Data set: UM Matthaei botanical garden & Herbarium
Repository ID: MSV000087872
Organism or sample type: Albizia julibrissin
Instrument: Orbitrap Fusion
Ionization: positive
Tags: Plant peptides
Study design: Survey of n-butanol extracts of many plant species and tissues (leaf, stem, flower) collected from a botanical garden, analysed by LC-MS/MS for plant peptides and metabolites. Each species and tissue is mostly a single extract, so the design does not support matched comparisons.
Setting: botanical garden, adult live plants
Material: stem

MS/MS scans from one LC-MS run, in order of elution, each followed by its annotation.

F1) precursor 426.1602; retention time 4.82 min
73.029; 276 "C3H5O2+" | 97.029; 239 "C5H5O2+" | 115.039; 328 "C5H7O3+" | 133.050; 78 "C5H9O4+" | 162.076; 999 "C6H12NO4+" | 204.087; 73 "C8H14NO5+" | 211.059; 140 "C10H11O5+" | 276.107; 155 "C11H18NO7+" | 294.118; 525 "C11H20NO8+" | 426.160; 280 "C16H28NO12+ (precursor)"
Identity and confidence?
The ion is C16H28NO12+. (p = 0.93)

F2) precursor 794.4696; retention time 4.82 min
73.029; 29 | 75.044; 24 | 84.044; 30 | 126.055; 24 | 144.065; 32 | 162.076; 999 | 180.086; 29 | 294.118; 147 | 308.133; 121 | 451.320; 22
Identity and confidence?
No confident match or formula.

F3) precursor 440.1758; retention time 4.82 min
73.029; 305 "C3H5O2+" | 75.045; 141 "C3H7O2+" | 97.029; 164 "C5H5O2+" | 115.039; 190 "C5H7O3+" | 129.054; 116 "C6H9O3+" | 162.076; 999 "C6H12NO4+" | 225.076; 153 "C11H13O5+" | 290.123; 128 "C12H20NO7+" | 308.134; 263 "C12H22NO8+" | 440.180; 137 "C17H30NO12+ (precursor)"
Which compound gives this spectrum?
The ion is C17H30NO12+. Likely class: Organooxygen compounds. (p = 0.98)

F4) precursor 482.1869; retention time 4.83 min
73.029; 241 | 75.045; 123 | 115.039; 143 "C5H7O3+" | 126.055; 339 "C6H8NO2+" | 129.055; 96 | 138.055; 304 "C7H8NO2+" | 168.065; 237 "C8H10NO3+" | 186.076; 221 "C8H12NO4+" | 204.086; 999 "C8H14NO5+" | 225.075; 97
Identity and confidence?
Level 3: related to the [M+H-H2O]+ ion of Glycan Le-A Trisaccharide, CC(=O)NC1C(O)OC(CO)C(OC2OC(C)C(O)C(O)C2O)C1OC1OC(CO)C(O)C(O)C1O, with -CH2O (-30.0106 Da). That gives C19H32NO13+. The scaffold is a hypothesis.

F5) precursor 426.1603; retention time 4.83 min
73.029; 271 "C3H5O2+" | 97.029; 174 "C5H5O2+" | 115.039; 264 "C5H7O3+" | 133.050; 103 "C5H9O4+" | 162.076; 999 "C6H12NO4+" | 204.087; 94 "C8H14NO5+" | 211.059; 140 "C10H11O5+" | 276.108; 168 "C11H18NO7+" | 294.117; 646 "C11H20NO8+" | 426.159; 296 "C16H28NO12+ (precursor)"
Which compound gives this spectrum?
The ion is C16H28NO12+. (p = 0.93)

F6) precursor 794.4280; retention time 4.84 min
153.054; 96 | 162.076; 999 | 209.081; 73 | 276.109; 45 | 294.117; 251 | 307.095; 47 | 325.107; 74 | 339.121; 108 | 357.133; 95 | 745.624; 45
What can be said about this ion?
Unassigned.

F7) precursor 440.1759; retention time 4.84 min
57.034; 102 "C3H5O+" | 73.029; 268 "C3H5O2+" | 75.045; 122 "C3H7O2+" | 97.029; 159 "C5H5O2+" | 115.039; 212 "C5H7O3+" | 129.054; 100 "C6H9O3+" | 162.076; 999 "C6H12NO4+" | 225.075; 165 "C11H13O5+" | 308.134; 228 "C12H22NO8+" | 440.175; 200 "C17H30NO12+ (precursor)"
What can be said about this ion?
The ion is C17H30NO12+. Likely class: Organooxygen compounds. (p = 0.98)

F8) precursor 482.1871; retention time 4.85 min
73.029; 164 "C3H5O2+" | 75.045; 107 "C3H7O2+" | 115.039; 143 "C5H7O3+" | 126.055; 328 "C6H8NO2+" | 129.054; 96 "C6H9O3+" | 138.055; 280 "C7H8NO2+" | 168.065; 227 "C8H10NO3+" | 186.076; 198 "C8H12NO4+" | 204.086; 999 "C8H14NO5+" | 225.076; 97 "C11H13O5+"
Best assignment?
The ion is C19H32NO13+. Likely class: Organooxygen compounds. (p = 1.00)

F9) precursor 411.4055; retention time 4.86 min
84.081; 130 "C5H10N+" | 98.097; 107 "C6H12N+" | 100.076; 149 "C5H10NO+" | 112.112; 74 "C7H14N+" | 129.138; 114 "C7H17N2+" | 169.133; 272 "C9H17N2O+" | 171.149; 196 "C9H19N2O+" | 198.222; 61 "C13H28N+" | 337.321; 126 "C21H41N2O+" | 411.405; 999 "C24H51N4O+ (precursor)"
What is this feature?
Ion C24H51N4O+, likely [M+H]+ of C24H50N4O; structure open. (p = 0.98).
Possible structures for C24H50N4O [M+H]+ (probability): 8-undecyl-1,5,9,13-tetrazacycloheptadecan-6-one, CCCCCCCCCCCC1CC(=O)NCCCNCCCCNCCCN1 (0.24) | none of these (0.76)

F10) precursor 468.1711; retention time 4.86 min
73.029; 231 "C3H5O2+" | 97.029; 162 "C5H5O2+" | 115.039; 281 "C5H7O3+" | 126.055; 377 "C6H8NO2+" | 138.055; 376 "C7H8NO2+" | 168.065; 297 "C8H10NO3+" | 186.076; 156 "C8H12NO4+" | 204.086; 999 "C8H14NO5+" | 211.060; 166 "C10H11O5+" | 336.128; 143 "C13H22NO9+"
What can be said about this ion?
The ion is C18H30NO13+. Likely class: Organooxygen compounds. (p = 0.97)

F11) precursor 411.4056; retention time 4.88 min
84.081; 126 "C5H10N+" | 98.097; 102 "C6H12N+" | 100.076; 181 "C5H10NO+" | 129.138; 134 "C7H17N2+" | 169.133; 314 "C9H17N2O+" | 171.149; 191 "C9H19N2O+" | 198.221; 75 "C13H28N+" | 214.191; 79 "C11H24N3O+" | 337.321; 120 "C21H41N2O+" | 411.405; 999 "C24H51N4O+ (precursor)"
What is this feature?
Ion C24H51N4O+, likely [M+H]+ of C24H50N4O; structure open. (p = 0.98).
Possible structures for C24H50N4O [M+H]+ (probability): 8-undecyl-1,5,9,13-tetrazacycloheptadecan-6-one, CCCCCCCCCCCC1CC(=O)NCCCNCCCCNCCCN1 (0.24) | none of these (0.76)

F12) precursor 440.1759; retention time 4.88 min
57.034; 95 "C3H5O+" | 73.029; 290 "C3H5O2+" | 75.044; 142 "C3H7O2+" | 97.029; 141 "C5H5O2+" | 115.039; 205 "C5H7O3+" | 129.054; 116 "C6H9O3+" | 162.076; 999 "C6H12NO4+" | 225.075; 147 "C11H13O5+" | 308.133; 281 "C12H22NO8+" | 440.175; 117 "C17H30NO12+ (precursor)"
What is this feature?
The ion is C17H30NO12+. Likely class: Organooxygen compounds. (p = 0.98)

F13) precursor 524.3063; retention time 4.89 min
95.086; 95 | 97.029; 64 "C5H5O2+" | 115.039; 253 "C5H7O3+" | 121.101; 115 "C9H13+" | 133.049; 259 "C5H9O4+" | 135.117; 39 "C10H15+" | 177.163; 999 "C13H21+" | 195.174; 96 "C13H23O+" | 259.080; 45 "C11H15O7+" | 295.102; 66 "C11H19O9+"
Best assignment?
[M+NH4]+ of C24H42O11; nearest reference CC(O)C=CC1C(C)CC(OC2OC(COC3OCC(O)(CO)C3O)C(O)C(O)C2O)CC1(C)C, or a close isomer. Compound class: Lipids and lipid-like molecules / Prenol lipids.

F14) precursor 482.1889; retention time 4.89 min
73.029; 128 | 75.045; 69 | 115.039; 86 "C5H7O3+" | 126.055; 221 "C6H8NO2+" | 138.055; 209 "C7H8NO2+" | 168.065; 182 "C8H10NO3+" | 186.076; 184 "C8H12NO4+" | 204.086; 999 "C8H14NO5+" | 225.075; 79 | 350.144; 70
Identity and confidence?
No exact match. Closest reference: Glycan Le-A Trisaccharide, CC(=O)NC1C(O)OC(CO)C(OC2OC(C)C(O)C(O)C2O)C1OC1OC(CO)C(O)C(O)C1O ([M+H-H2O]+ 512.1974), shifted by -30.0106 (-CH2O). Ion formula C19H32NO13+. The scaffold is a hypothesis.

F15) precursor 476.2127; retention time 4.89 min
69.034; 198 "C4H5O+" | 85.029; 188 "C4H5O2+" | 87.044; 372 "C4H7O2+" | 97.029; 332 "C5H5O2+" | 115.039; 896 "C5H7O3+" | 127.039; 54 "C6H7O3+" | 133.049; 999 "C5H9O4+" | 145.049; 56 "C6H9O4+" | 150.076; 115 "C5H12NO4+" | 165.091; 166 "C10H13O2+"
Identity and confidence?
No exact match. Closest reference: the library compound, CC(C)=CCc1cc(OC2OC(COC3OCC(O)(CO)C3O)C(O)C(O)C2O)ccc1O ([M+NH4]+ 490.2283), shifted by -14.0157 (-CH2). Ion C21H34NO11+, neutral C21H30O11. Most simply one CH2 fewer (demethylated form or lower homolog), position undetermined. The scaffold is a hypothesis.

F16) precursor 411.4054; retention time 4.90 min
84.081; 157 "C5H10N+" | 98.097; 127 "C6H12N+" | 100.076; 178 "C5H10NO+" | 129.138; 121 "C7H17N2+" | 169.133; 310 "C9H17N2O+" | 171.149; 215 "C9H19N2O+" | 198.221; 79 "C13H28N+" | 214.191; 75 "C11H24N3O+" | 337.320; 116 "C21H41N2O+" | 411.405; 999 "C24H51N4O+ (precursor)"
Which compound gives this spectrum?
Ion C24H51N4O+, likely [M+H]+ of C24H50N4O; structure open. (p = 0.98).
Possible structures for C24H50N4O [M+H]+ (probability): 8-undecyl-1,5,9,13-tetrazacycloheptadecan-6-one, CCCCCCCCCCCC1CC(=O)NCCCNCCCCNCCCN1 (0.24) | none of these (0.76)

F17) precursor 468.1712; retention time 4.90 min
73.029; 186 "C3H5O2+" | 97.029; 212 "C5H5O2+" | 115.039; 210 "C5H7O3+" | 126.055; 390 "C6H8NO2+" | 138.055; 370 "C7H8NO2+" | 168.065; 292 "C8H10NO3+" | 186.076; 231 "C8H12NO4+" | 204.086; 999 "C8H14NO5+" | 211.060; 109 "C10H11O5+" | 336.128; 121 "C13H22NO9+"
Annotation?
The ion is C18H30NO13+. Likely class: Organooxygen compounds. (p = 0.97)

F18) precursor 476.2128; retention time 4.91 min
69.034; 195 "C4H5O+" | 85.029; 190 "C4H5O2+" | 87.044; 360 "C4H7O2+" | 97.029; 358 "C5H5O2+" | 115.039; 999 "C5H7O3+" | 127.039; 44 "C6H7O3+" | 133.049; 997 "C5H9O4+" | 145.049; 96 "C6H9O4+" | 150.076; 118 "C5H12NO4+" | 165.091; 208 "C10H13O2+"
Identity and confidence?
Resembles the [M+NH4]+ spectrum of a known compound (CC(C)=CCc1cc(OC2OC(COC3OCC(O)(CO)C3O)C(O)C(O)C2O)ccc1O, m/z 490.2283); the precursor differs by -CH2. So [M+NH4]+ of C21H30O11. Suggests one CH2 fewer (demethylated form or lower homolog). The formula is firmer than the structure.

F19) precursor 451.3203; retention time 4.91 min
107.086; 213 "C8H11+" | 187.148; 203 "C14H19+" | 201.164; 245 "C15H21+" | 253.195; 369 "C19H25+" | 297.184; 227 "C20H25O2+" | 389.320; 492 "C29H41+" | 405.314; 332 "C29H41O+" | 407.330; 258 "C29H43O+" | 433.310; 999 "C30H41O2+" | 451.318; 902 "C30H43O3+ (precursor)"
What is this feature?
The ion is C30H43O3+. (p = 1.00)

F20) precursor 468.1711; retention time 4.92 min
73.029; 206 "C3H5O2+" | 97.029; 210 "C5H5O2+" | 115.039; 216 "C5H7O3+" | 126.055; 341 "C6H8NO2+" | 138.055; 335 "C7H8NO2+" | 168.065; 252 "C8H10NO3+" | 186.076; 232 "C8H12NO4+" | 204.086; 999 "C8H14NO5+" | 211.060; 120 "C10H11O5+" | 336.130; 108 "C13H22NO9+"
Identity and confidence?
The ion is C18H30NO13+. Likely class: Organooxygen compounds. (p = 0.97)

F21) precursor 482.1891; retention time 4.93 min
73.029; 118 | 75.045; 79 | 115.039; 96 "C5H7O3+" | 126.055; 231 "C6H8NO2+" | 138.055; 155 "C7H8NO2+" | 168.065; 178 "C8H10NO3+" | 186.076; 197 "C8H12NO4+" | 204.086; 999 "C8H14NO5+" | 225.075; 82 | 350.144; 96
Identity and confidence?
Level 3: related to the [M+H-H2O]+ ion of Glycan Le-A Trisaccharide, CC(=O)NC1C(O)OC(CO)C(OC2OC(C)C(O)C(O)C2O)C1OC1OC(CO)C(O)C(O)C1O, with -CH2O (-30.0106 Da). Ion formula C19H32NO13+. Treat the relationship as a lead only.

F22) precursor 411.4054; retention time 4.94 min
84.081; 143 "C5H10N+" | 98.097; 104 "C6H12N+" | 100.076; 140 "C5H10NO+" | 129.139; 111 "C7H17N2+" | 169.133; 287 "C9H17N2O+" | 171.149; 182 "C9H19N2O+" | 198.221; 66 "C13H28N+" | 214.191; 67 "C11H24N3O+" | 337.321; 119 "C21H41N2O+" | 411.405; 999 "C24H51N4O+ (precursor)"
Which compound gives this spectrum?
Ion C24H51N4O+, likely [M+H]+ of C24H50N4O; structure open. (p = 0.98).
Possible structures for C24H50N4O [M+H]+ (probability): 8-undecyl-1,5,9,13-tetrazacycloheptadecan-6-one, CCCCCCCCCCCC1CC(=O)NCCCNCCCCNCCCN1 (0.24) | none of these (0.76)

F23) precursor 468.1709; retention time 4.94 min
73.029; 206 "C3H5O2+" | 97.029; 193 "C5H5O2+" | 115.039; 211 "C5H7O3+" | 126.055; 375 "C6H8NO2+" | 138.055; 353 "C7H8NO2+" | 168.065; 258 "C8H10NO3+" | 186.076; 236 "C8H12NO4+" | 204.086; 999 "C8H14NO5+" | 211.060; 118 "C10H11O5+" | 336.128; 110 "C13H22NO9+"
Which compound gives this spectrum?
The ion is C18H30NO13+. Likely class: Organooxygen compounds. (p = 0.97)

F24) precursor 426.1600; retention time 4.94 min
73.029; 243 "C3H5O2+" | 97.029; 259 "C5H5O2+" | 115.039; 269 "C5H7O3+" | 133.049; 76 "C5H9O4+" | 162.076; 999 "C6H12NO4+" | 204.086; 83 "C8H14NO5+" | 211.059; 96 "C10H11O5+" | 276.108; 123 "C11H18NO7+" | 294.118; 582 "C11H20NO8+" | 426.161; 306 "C16H28NO12+ (precursor)"
Identity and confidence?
The ion is C16H28NO12+. (p = 0.93)

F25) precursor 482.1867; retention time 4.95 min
73.029; 189 "C3H5O2+" | 75.045; 108 "C3H7O2+" | 97.029; 107 "C5H5O2+" | 115.039; 160 "C5H7O3+" | 126.055; 368 "C6H8NO2+" | 138.055; 315 "C7H8NO2+" | 168.065; 225 "C8H10NO3+" | 186.076; 216 "C8H12NO4+" | 204.086; 999 "C8H14NO5+" | 225.076; 105 "C11H13O5+"
What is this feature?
The ion is C19H32NO13+. Likely class: Organooxygen compounds. (p = 1.00)

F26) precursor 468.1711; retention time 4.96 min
73.029; 188 "C3H5O2+" | 97.029; 189 "C5H5O2+" | 115.039; 210 "C5H7O3+" | 126.055; 361 "C6H8NO2+" | 138.055; 312 "C7H8NO2+" | 168.065; 243 "C8H10NO3+" | 186.076; 211 "C8H12NO4+" | 204.086; 999 "C8H14NO5+" | 211.059; 122 "C10H11O5+" | 336.128; 135 "C13H22NO9+"
Which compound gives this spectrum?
The ion is C18H30NO13+. (p = 0.97)

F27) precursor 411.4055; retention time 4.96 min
84.081; 163 "C5H10N+" | 98.097; 127 "C6H12N+" | 100.076; 163 "C5H10NO+" | 129.139; 132 "C7H17N2+" | 169.133; 262 "C9H17N2O+" | 171.149; 227 "C9H19N2O+" | 198.221; 71 "C13H28N+" | 214.191; 73 "C11H24N3O+" | 337.321; 119 "C21H41N2O+" | 411.405; 999 "C24H51N4O+ (precursor)"
What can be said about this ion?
Ion C24H51N4O+, likely [M+H]+ of C24H50N4O; structure open. (p = 0.98).
Possible structures for C24H50N4O [M+H]+ (probability): 8-undecyl-1,5,9,13-tetrazacycloheptadecan-6-one, CCCCCCCCCCCC1CC(=O)NCCCNCCCCNCCCN1 (0.24) | none of these (0.76)

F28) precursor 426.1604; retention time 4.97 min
57.034; 75 "C3H5O+" | 73.029; 283 "C3H5O2+" | 97.029; 292 "C5H5O2+" | 115.039; 288 "C5H7O3+" | 162.076; 999 "C6H12NO4+" | 211.060; 153 "C10H11O5+" | 258.096; 87 "C11H16NO6+" | 276.108; 177 "C11H18NO7+" | 294.118; 660 "C11H20NO8+" | 426.160; 301 "C16H28NO12+ (precursor)"
What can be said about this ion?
The ion is C16H28NO12+. (p = 0.93)

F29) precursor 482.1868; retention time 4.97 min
73.029; 220 | 75.045; 104 | 115.039; 108 "C5H7O3+" | 126.055; 354 "C6H8NO2+" | 129.054; 103 | 138.055; 311 "C7H8NO2+" | 168.065; 233 "C8H10NO3+" | 186.076; 257 "C8H12NO4+" | 204.086; 999 "C8H14NO5+" | 225.076; 100
Which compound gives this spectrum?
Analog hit: Glycan Le-A Trisaccharide | CC(=O)NC1C(O)OC(CO)C(OC2OC(C)C(O)C(O)C2O)C1OC1OC(CO)C(O)C(O)C1O | [M+H-H2O]+ | delta -30.0106 | -CH2O. That gives C19H32NO13+. Treat the relationship as a lead only.

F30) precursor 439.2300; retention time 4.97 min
92.115; 11 | 116.111; 11 | 201.037; 35 "C6H10NaO6+" | 203.052; 342 "C6H12NaO6+" | 259.167; 148 "C15H24NaO2+" | 261.182; 85 "C15H26NaO2+" | 272.056; 12 | 439.229; 999 "C21H36NaO8+ (precursor)"
Identity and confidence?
Ion C21H36NaO8+, likely [M+Na]+ of C21H36O8; structure open. Likely class: Prenol lipids. (p = 1.00)

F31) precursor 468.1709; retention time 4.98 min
73.029; 183 "C3H5O2+" | 97.029; 180 "C5H5O2+" | 115.039; 213 "C5H7O3+" | 126.055; 371 "C6H8NO2+" | 138.055; 312 "C7H8NO2+" | 168.065; 239 "C8H10NO3+" | 186.076; 184 "C8H12NO4+" | 204.086; 999 "C8H14NO5+" | 211.060; 131 "C10H11O5+" | 336.128; 128 "C13H22NO9+"
What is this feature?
The ion is C18H30NO13+. Likely class: Organooxygen compounds. (p = 0.97)

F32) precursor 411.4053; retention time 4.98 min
84.081; 173 "C5H10N+" | 98.097; 122 "C6H12N+" | 100.076; 194 "C5H10NO+" | 129.139; 109 "C7H17N2+" | 169.133; 337 "C9H17N2O+" | 171.149; 195 "C9H19N2O+" | 198.221; 75 "C13H28N+" | 214.190; 75 "C11H24N3O+" | 337.320; 110 "C21H41N2O+" | 411.405; 999 "C24H51N4O+ (precursor)"
Best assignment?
Ion C24H51N4O+, likely [M+H]+ of C24H50N4O; structure open. (p = 0.98).
Possible structures for C24H50N4O [M+H]+ (probability): 8-undecyl-1,5,9,13-tetrazacycloheptadecan-6-one, CCCCCCCCCCCC1CC(=O)NCCCNCCCCNCCCN1 (0.24) | none of these (0.76)

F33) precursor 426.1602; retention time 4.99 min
73.029; 250 "C3H5O2+" | 97.029; 216 "C5H5O2+" | 115.039; 275 "C5H7O3+" | 133.049; 77 "C5H9O4+" | 162.076; 999 "C6H12NO4+" | 204.087; 70 "C8H14NO5+" | 211.060; 157 "C10H11O5+" | 276.107; 189 "C11H18NO7+" | 294.118; 609 "C11H20NO8+" | 426.160; 314 "C16H28NO12+ (precursor)"
Identity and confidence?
The ion is C16H28NO12+. (p = 0.93)

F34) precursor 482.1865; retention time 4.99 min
73.029; 181 "C3H5O2+" | 75.045; 140 "C3H7O2+" | 97.029; 84 "C5H5O2+" | 115.039; 142 "C5H7O3+" | 126.055; 370 "C6H8NO2+" | 129.055; 77 "C6H9O3+" | 138.055; 295 "C7H8NO2+" | 168.065; 267 "C8H10NO3+" | 186.076; 199 "C8H12NO4+" | 204.086; 999 "C8H14NO5+"
What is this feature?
The ion is C19H32NO13+. Likely class: Organooxygen compounds. (p = 1.00)

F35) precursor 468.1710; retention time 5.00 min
73.029; 216 "C3H5O2+" | 97.029; 188 "C5H5O2+" | 115.039; 229 "C5H7O3+" | 126.055; 353 "C6H8NO2+" | 138.055; 342 "C7H8NO2+" | 168.065; 250 "C8H10NO3+" | 186.076; 226 "C8H12NO4+" | 204.086; 999 "C8H14NO5+" | 211.060; 125 "C10H11O5+" | 336.128; 94 "C13H22NO9+"
Best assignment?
The ion is C18H30NO13+. Likely class: Organooxygen compounds. (p = 0.97)

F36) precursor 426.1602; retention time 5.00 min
73.029; 280 "C3H5O2+" | 85.029; 80 "C4H5O2+" | 97.029; 206 "C5H5O2+" | 115.039; 256 "C5H7O3+" | 162.076; 999 "C6H12NO4+" | 204.087; 105 "C8H14NO5+" | 211.060; 180 "C10H11O5+" | 276.107; 195 "C11H18NO7+" | 294.118; 562 "C11H20NO8+" | 426.159; 276 "C16H28NO12+ (precursor)"
Which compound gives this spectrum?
The ion is C16H28NO12+. (p = 0.93)

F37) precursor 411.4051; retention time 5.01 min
84.081; 166 "C5H10N+" | 98.097; 134 "C6H12N+" | 100.076; 190 "C5H10NO+" | 129.138; 139 "C7H17N2+" | 169.133; 301 "C9H17N2O+" | 171.149; 288 "C9H19N2O+" | 198.222; 87 "C13H28N+" | 214.191; 84 "C11H24N3O+" | 337.320; 133 "C21H41N2O+" | 411.406; 999 "C24H51N4O+ (precursor)"
Which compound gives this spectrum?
Ion C24H51N4O+, likely [M+H]+ of C24H50N4O; structure open. (p = 0.98).
Possible structures for C24H50N4O [M+H]+ (probability): 8-undecyl-1,5,9,13-tetrazacycloheptadecan-6-one, CCCCCCCCCCCC1CC(=O)NCCCNCCCCNCCCN1 (0.24) | none of these (0.76)

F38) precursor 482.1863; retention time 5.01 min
73.029; 204 | 75.045; 126 | 115.039; 158 "C5H7O3+" | 126.055; 375 "C6H8NO2+" | 129.055; 104 | 138.055; 309 "C7H8NO2+" | 168.065; 214 "C8H10NO3+" | 186.076; 225 "C8H12NO4+" | 204.086; 999 "C8H14NO5+" | 225.075; 121
What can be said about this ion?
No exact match. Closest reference: Glycan Le-A Trisaccharide, CC(=O)NC1C(O)OC(CO)C(OC2OC(C)C(O)C(O)C2O)C1OC1OC(CO)C(O)C(O)C1O ([M+H-H2O]+ 512.1974), shifted by -30.0106 (-CH2O). That gives C19H32NO13+. The link is tentative.
